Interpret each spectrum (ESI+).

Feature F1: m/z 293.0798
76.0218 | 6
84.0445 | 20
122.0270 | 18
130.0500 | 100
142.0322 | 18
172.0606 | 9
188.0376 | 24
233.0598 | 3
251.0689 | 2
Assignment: Fragments: 188.0376 C7H10NO3S+, 172.0606 C7H10NO4+, 142.0322 C6H8NOS+, 130.0500 C5H8NO3+, 122.0270 C3H8NO2S+, 84.0445 C4H6NO+. C10H17N2O6S+; most likely C10H16N2O6S as [M+H]+. No structure assigned. Eluted at 2.7 min.
Candidates for C10H16N2O6S [M+H]+, with the chance of each: CC(=O)NC(CCC(=O)NC(CS)C(=O)O)C(=O)O (in silico), p=21% | something else, p=79%

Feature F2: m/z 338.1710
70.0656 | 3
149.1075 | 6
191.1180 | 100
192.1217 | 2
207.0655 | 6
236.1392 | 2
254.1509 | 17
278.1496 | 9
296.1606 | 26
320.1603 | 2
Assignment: Ion formula C16H24N3O5+; adduct and structure open. Eluted at 2.7 min.

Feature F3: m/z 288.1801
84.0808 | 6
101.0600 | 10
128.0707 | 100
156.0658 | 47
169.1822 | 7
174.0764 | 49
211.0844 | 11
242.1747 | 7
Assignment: Fragments: 242.1747 C13H24NO3+, 174.0764 C7H12NO4+, 156.0658 C7H10NO3+, 128.0707 C6H10NO2+, 101.0600 C5H9O2+, 84.0808 C5H10N+. C14H26NO5+; most likely C14H25NO5 as [M+H]+. No structure assigned. Eluted at 2.8 min.

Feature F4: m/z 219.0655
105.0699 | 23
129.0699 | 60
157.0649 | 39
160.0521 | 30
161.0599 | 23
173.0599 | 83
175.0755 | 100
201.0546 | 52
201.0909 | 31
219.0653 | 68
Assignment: Main product ions: 201.0546 C12H9O3+, 175.0755 C11H11O2+, 173.0599 C11H9O2+, 129.0699 C10H9+. C12H11O4+; most likely C12H10O4 as [M+H]+. No structure assigned. Eluted at 2.8 min.

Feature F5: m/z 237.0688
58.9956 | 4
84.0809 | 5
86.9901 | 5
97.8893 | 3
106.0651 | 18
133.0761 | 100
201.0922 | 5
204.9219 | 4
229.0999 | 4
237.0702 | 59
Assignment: Assigned ions: 133.0761 C8H9N2+, 106.0651 C7H8N+. Ion formula C11H13N2O2S+; adduct and structure open. Eluted at 2.8 min.

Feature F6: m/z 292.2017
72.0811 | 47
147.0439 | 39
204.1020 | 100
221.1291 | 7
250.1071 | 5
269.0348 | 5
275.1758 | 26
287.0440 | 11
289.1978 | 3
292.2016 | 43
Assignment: Main product ions: 204.1020 C12H14NO2+, 147.0439 C9H7O2+, 72.0811 C4H10N+. C16H26N3O2+; most likely C16H25N3O2 as [M+H]+. No structure assigned. Eluted at 2.9 min.
Candidates for C16H25N3O2 [M+H]+, with the chance of each: NCCCCNCCCNC(=O)C=Cc1ccc(O)cc1 (in silico), p=19% | p-Coumaroyl spermidine, NCCCNCCCCNC(=O)C=Cc1ccc(O)cc1, p=13% | something else, p=68%

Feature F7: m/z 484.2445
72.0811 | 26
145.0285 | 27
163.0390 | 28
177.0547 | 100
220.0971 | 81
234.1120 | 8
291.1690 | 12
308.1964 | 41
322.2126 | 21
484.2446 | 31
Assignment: Characteristic ions: 177.0547 feruloyl acylium. C26H33N3O6, [M+H]+: Caffeoyl,feruloyl-spermidine or an isomer (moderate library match). COc1cc(C=CC(=O)NCCCCNCCCNC(=O)C=Cc2ccc(O)c(O)c2)ccc1O. Eluted at 2.9 min.

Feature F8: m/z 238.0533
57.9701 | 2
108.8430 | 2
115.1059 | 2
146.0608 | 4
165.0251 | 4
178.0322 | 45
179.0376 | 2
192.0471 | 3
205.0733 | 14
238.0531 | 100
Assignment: Peaks explained: 178.0322 C9H8NOS+, 146.0608 C9H8NO+. C11H12NO3S+; most likely C11H11NO3S as [M+H]+. No structure assigned. Eluted at 2.9 min.

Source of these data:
Organism: Mus musculus
Instrument: Q Exactive
Preparation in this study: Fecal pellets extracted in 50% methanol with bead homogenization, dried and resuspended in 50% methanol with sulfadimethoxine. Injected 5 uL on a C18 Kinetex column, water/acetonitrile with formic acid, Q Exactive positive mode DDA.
Latitude and longitude as deposited: 40.10 N, 107.25 W
Setting: chronic disruption of rhythms
Material: feces
Method: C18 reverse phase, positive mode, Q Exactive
Strain: C57BL/6N
Social defeat: SHC
Treatment: vehicle (borate-buffered saline)
Time: day 48
Title: ONR Primary - Stool
